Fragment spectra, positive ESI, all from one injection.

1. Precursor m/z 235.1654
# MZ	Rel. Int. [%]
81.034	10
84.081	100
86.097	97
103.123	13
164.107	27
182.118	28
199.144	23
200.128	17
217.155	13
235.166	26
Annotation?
C10H23N2O4+; most likely C10H22N2O4 as [M+H]+. No structure assigned. Class: Organooxygen compounds. (p = 0.97). tR 15 s.
Peaks: 235.166 = precursor | 217.155 = C10H21N2O3+ loss of H2O | 200.128 = C10H18NO3+ loss of H2O + NH3 | 199.144 = C10H19N2O2+ loss of 2 H2O | 182.118 = C10H16NO2+ loss of 2 H2O + NH3 | 164.107 = C10H14NO+ loss of H9NO3 | 103.123 = C5H15N2+ | 86.097 = C5H12N+ | 84.081 = C5H10N+ | 81.034 = C5H5O+
Structure candidates for C10H22N2O4 [M+H]+, most likely first: 0.39 1-(5-aminopentylamino)-3,4,5-trihydroxypentan-2-one, NCCCCCNCC(=O)C(O)C(O)CO | 0.03 NCCCCCNCC1OC(O)C(O)C1O (in silico) | 0.58 something else

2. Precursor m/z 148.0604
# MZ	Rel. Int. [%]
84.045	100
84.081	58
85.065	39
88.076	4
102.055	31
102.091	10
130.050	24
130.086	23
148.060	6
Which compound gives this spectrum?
Ion formula C5H10NO4+; adduct and structure open. Class: Carboxylic acids and derivatives. (p = 1.00). tR 18 s.
Peaks: 148.060 = precursor | 130.050 = C5H8NO3+ loss of H2O | 102.055 = C4H8NO2+ loss of CH2O2 | 84.045 = C4H6NO+ loss of CH2O2 + H2O

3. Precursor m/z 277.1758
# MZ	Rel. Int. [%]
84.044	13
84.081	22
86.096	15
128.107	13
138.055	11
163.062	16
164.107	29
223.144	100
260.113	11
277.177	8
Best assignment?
C12H25N2O5+; most likely C12H24N2O5 as [M+H]+. No structure assigned. Class: Organooxygen compounds. (p = 0.93). tR 20 s.
Peaks: 277.177 = precursor | 223.144 = C12H19N2O2+ loss of 3 H2O | 164.107 = C10H14NO+ | 163.062 = C9H9NO2+• | 138.055 = C7H8NO2+ | 128.107 = C7H14NO+ | 86.096 = C5H12N+ | 84.081 = C5H10N+ | 84.044 = C4H6NO+
Structure candidates for C12H24N2O5 [M+H]+, most likely first: 0.15 CC(=O)NCCCCCNCC(=O)C(O)C(O)CO (in silico) | 0.05 CC(=O)NCCCCCNCC1(O)OCC(O)C1O (in silico) | 0.80 something else

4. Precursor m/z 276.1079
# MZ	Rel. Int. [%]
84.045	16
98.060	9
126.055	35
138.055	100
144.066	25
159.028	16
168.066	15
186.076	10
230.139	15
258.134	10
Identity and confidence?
Ion formula C11H18NO7+; adduct and structure open. Class: Organooxygen compounds. (p = 1.00). tR 27 s.
Peaks: 186.076 = C8H12NO4+ loss of C3H6O3 | 168.066 = C8H10NO3+ | 144.066 = C6H10NO3+ | 138.055 = C7H8NO2+ | 126.055 = C6H8NO2+ | 98.060 = C5H8NO+ | 84.045 = C4H6NO+

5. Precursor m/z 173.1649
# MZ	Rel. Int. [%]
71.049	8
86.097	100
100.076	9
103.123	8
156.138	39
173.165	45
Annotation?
C9H21N2O+; most likely C9H20N2O as [M+H]+. No structure assigned. Class: Carboximidic acids and derivatives. (p = 0.99). tR 28 s.
Peaks: 173.165 = precursor | 156.138 = C9H18NO+ loss of NH3 | 103.123 = C5H15N2+ loss of C4H6O | 100.076 = C5H10NO+ loss of C4H11N | 86.097 = C5H12N+ loss of C4H9NO | 71.049 = C4H7O+
Structure candidates for C9H20N2O [M+H]+, most likely first: 0.11 N-(5-aminopentyl)butanamide, CCCC(=O)NCCCCCN (in silico) | 0.05 N-(5-aminopentyl)-2-methylpropanamide, CC(C)C(=O)NCCCCCN | 0.84 something else

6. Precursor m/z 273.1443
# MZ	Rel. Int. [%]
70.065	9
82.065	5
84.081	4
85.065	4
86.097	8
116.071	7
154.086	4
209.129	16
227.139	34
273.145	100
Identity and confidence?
Ion formula C12H21N2O5+; adduct and structure open. Class: Carboxylic acids and derivatives. (p = 0.99). tR 30 s.
Peaks: 273.145 = precursor | 227.139 = C11H19N2O3+ loss of CH2O2 | 209.129 = C11H17N2O2+ loss of CH2O2 + H2O | 154.086 = C8H12NO2+ | 116.071 = C5H10NO2+ | 86.097 = C5H12N+ | 85.065 = C5H9O+ | 84.081 = C5H10N+ | 82.065 = C5H8N+ | 70.065 = C4H8N+

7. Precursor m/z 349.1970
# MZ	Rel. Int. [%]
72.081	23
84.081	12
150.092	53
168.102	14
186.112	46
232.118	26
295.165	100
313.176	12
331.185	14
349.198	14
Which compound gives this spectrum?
C15H29N2O7+; most likely C15H28N2O7 as [M+H]+. No structure assigned. Class: Carboxylic acids and derivatives. (p = 0.91). tR 31 s.
Peaks: 349.198 = precursor | 313.176 = C15H25N2O5+ loss of 2 H2O | 295.165 = C15H23N2O4+ loss of 3 H2O | 232.118 = C10H18NO5+ | 186.112 = C9H16NO3+ | 168.102 = C9H14NO2+ | 150.092 = C9H12NO+ | 84.081 = C5H10N+ | 72.081 = C4H10N+

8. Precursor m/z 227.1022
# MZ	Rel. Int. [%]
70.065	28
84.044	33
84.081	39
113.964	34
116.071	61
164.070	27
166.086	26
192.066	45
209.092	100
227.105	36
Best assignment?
C10H15N2O4+; most likely C10H14N2O4 as [M+H]+. No structure assigned. Class: Carboxylic acids and derivatives. (p = 0.78). tR 31 s.
Peaks: 227.105 = precursor | 209.092 = C10H13N2O3+ loss of H2O | 192.066 = C10H10NO3+ loss of H2O + NH3 | 166.086 = C9H12NO2+ loss of CH3NO2 | 164.070 = C9H10NO2+ loss of CH5NO2 | 116.071 = C5H10NO2+ | 84.081 = C5H10N+ | 84.044 = C4H6NO+ | 70.065 = C4H8N+

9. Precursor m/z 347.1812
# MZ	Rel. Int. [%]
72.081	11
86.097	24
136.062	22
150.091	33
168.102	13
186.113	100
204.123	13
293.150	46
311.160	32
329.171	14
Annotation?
C15H27N2O7+; most likely C15H26N2O7 as [M+H]+. No structure assigned. Class: Carboxylic acids and derivatives. (p = 0.75). tR 32 s.
Peaks: 329.171 = C15H25N2O6+ loss of H2O | 311.160 = C15H23N2O5+ loss of 2 H2O | 293.150 = C15H21N2O4+ loss of 3 H2O | 204.123 = C9H18NO4+ | 186.113 = C9H16NO3+ | 168.102 = C9H14NO2+ | 150.091 = C9H12NO+ | 86.097 = C5H12N+ | 72.081 = C4H10N+

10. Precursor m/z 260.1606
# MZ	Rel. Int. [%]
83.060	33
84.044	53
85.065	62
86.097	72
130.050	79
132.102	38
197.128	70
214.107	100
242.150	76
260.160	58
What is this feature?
C11H22N3O4+; most likely C11H21N3O4 as [M+H]+. No structure assigned. Class: Carboxylic acids and derivatives. (p = 0.98). tR 33 s.
Peaks: 260.160 = precursor | 242.150 = C11H20N3O3+ loss of H2O | 214.107 = C10H16NO4+ loss of CH6N2 | 197.128 = C10H17N2O2+ loss of CH5NO2 | 132.102 = C6H14NO2+ | 130.050 = C5H8NO3+ | 86.097 = C5H12N+ | 85.065 = C5H9O+ | 84.044 = C4H6NO+ | 83.060 = C4H7N2+

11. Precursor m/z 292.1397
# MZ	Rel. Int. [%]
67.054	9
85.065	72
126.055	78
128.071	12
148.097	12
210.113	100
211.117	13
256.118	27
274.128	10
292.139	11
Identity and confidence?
C12H22NO7+; most likely C12H21NO7 as [M+H]+. No structure assigned. (p = 0.92). tR 34 s.
Peaks: 292.139 = precursor | 274.128 = C12H20NO6+ loss of H2O | 256.118 = C12H18NO5+ loss of 2 H2O | 210.113 = C11H16NO3+ loss of CH6O4 | 148.097 = C6H14NO3+ | 128.071 = C6H10NO2+ | 126.055 = C6H8NO2+ | 85.065 = C5H9O+ | 67.054 = C5H7+

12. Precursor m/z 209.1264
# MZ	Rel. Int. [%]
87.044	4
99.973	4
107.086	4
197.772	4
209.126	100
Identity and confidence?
C9H18N2O2, seen as [M+Na]+; assigned to N-(5-acetamidopentyl)acetamide, CC(=O)NCCCCCNC(C)=O. Class: Carboxylic acids and derivatives. This ion alone may not settle the call. (p = 0.93). tR 39 s.
Peaks: 209.126 = precursor | 107.086 = C8H11+ | 87.044 = C4H7O2+

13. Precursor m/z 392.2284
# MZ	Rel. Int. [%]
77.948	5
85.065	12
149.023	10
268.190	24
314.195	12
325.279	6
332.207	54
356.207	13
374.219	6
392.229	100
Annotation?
C18H34NO8+; most likely C18H33NO8 as [M+H]+. No structure assigned. (p = 0.90). tR 149 s.
Peaks: 392.229 = precursor | 356.207 = C18H30NO6+ loss of 2 H2O | 332.207 = C16H30NO6+ loss of C2H4O2 | 314.195 = C16H28NO5+ loss of C2H6O3 | 149.023 = C8H5O3+ | 85.065 = C5H9O+

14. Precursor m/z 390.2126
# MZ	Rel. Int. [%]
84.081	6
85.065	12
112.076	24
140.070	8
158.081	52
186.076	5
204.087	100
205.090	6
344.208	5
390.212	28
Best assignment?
Ion formula C18H32NO8+; adduct and structure open. Class: Carboxylic acids and derivatives. (p = 0.99). tR 153 s.
Peaks: 390.212 = precursor | 344.208 = C17H30NO6+ loss of CH2O2 | 204.087 = C8H14NO5+ | 186.076 = C8H12NO4+ | 158.081 = C7H12NO3+ | 140.070 = C7H10NO2+ | 112.076 = C6H10NO+ | 85.065 = C5H9O+ | 84.081 = C5H10N+

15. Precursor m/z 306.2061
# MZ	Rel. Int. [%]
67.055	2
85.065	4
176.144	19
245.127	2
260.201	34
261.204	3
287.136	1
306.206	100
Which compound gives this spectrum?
C18H28NO3+; most likely C18H27NO3 as [M+H]+. No structure assigned. (p = 0.85). tR 202 s.
Peaks: 306.206 = precursor | 260.201 = C17H26NO+ loss of CH2O2 | 176.144 = C12H18N+ | 85.065 = C5H9O+ | 67.055 = C5H7+

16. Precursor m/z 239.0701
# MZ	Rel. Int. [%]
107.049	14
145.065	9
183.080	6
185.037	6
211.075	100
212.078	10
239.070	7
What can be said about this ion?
Ion formula C15H11O3+; adduct and structure open. (p = 1.00). tR 202 s.
Peaks: 239.070 = precursor | 211.075 = C14H11O2+ loss of CO | 183.080 = C13H11O+ loss of C2O2 | 107.049 = C7H7O+

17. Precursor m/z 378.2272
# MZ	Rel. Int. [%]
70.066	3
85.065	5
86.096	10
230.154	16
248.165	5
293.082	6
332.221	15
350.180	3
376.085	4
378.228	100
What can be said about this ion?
Ion formula C21H32NO5+; adduct and structure open. (p = 0.96). tR 203 s.
Peaks: 378.228 = precursor | 332.221 = C20H30NO3+ loss of CH2O2 | 248.165 = C15H22NO2+ | 230.154 = C15H20NO+ | 86.096 = C5H12N+ | 85.065 = C5H9O+ | 70.066 = C4H8N+

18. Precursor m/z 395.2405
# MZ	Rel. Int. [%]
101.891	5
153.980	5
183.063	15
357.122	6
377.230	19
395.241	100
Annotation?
Ion formula C20H36NaO6+; adduct and structure open. (p = 0.94). tR 222 s.
Peaks: 395.241 = precursor | 377.230 = C20H34NaO5+ loss of H2O | 183.063 = C7H12NaO4+

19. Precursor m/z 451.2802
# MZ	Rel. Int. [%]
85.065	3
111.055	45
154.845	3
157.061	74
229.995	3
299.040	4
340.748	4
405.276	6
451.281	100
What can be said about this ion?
Ion formula C24H39N2O6+; adduct and structure open. (p = 0.97). tR 256 s.
Peaks: 451.281 = precursor | 405.276 = C23H37N2O4+ loss of CH2O2 | 157.061 = C6H9N2O3+ | 111.055 = C5H7N2O+ | 85.065 = C5H9O+

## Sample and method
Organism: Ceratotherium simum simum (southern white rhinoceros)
MS platform: Q Exactive
Material: feces
Extract: methanol-water (1:1)
Sex: female
Health: healthy
Latitude and longitude as deposited: 32.88 N, 117.23 W
Method: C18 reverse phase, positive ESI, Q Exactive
Setting: zoo
Dataset: SD Zoo - Rhino fecal samples 2019
Accession: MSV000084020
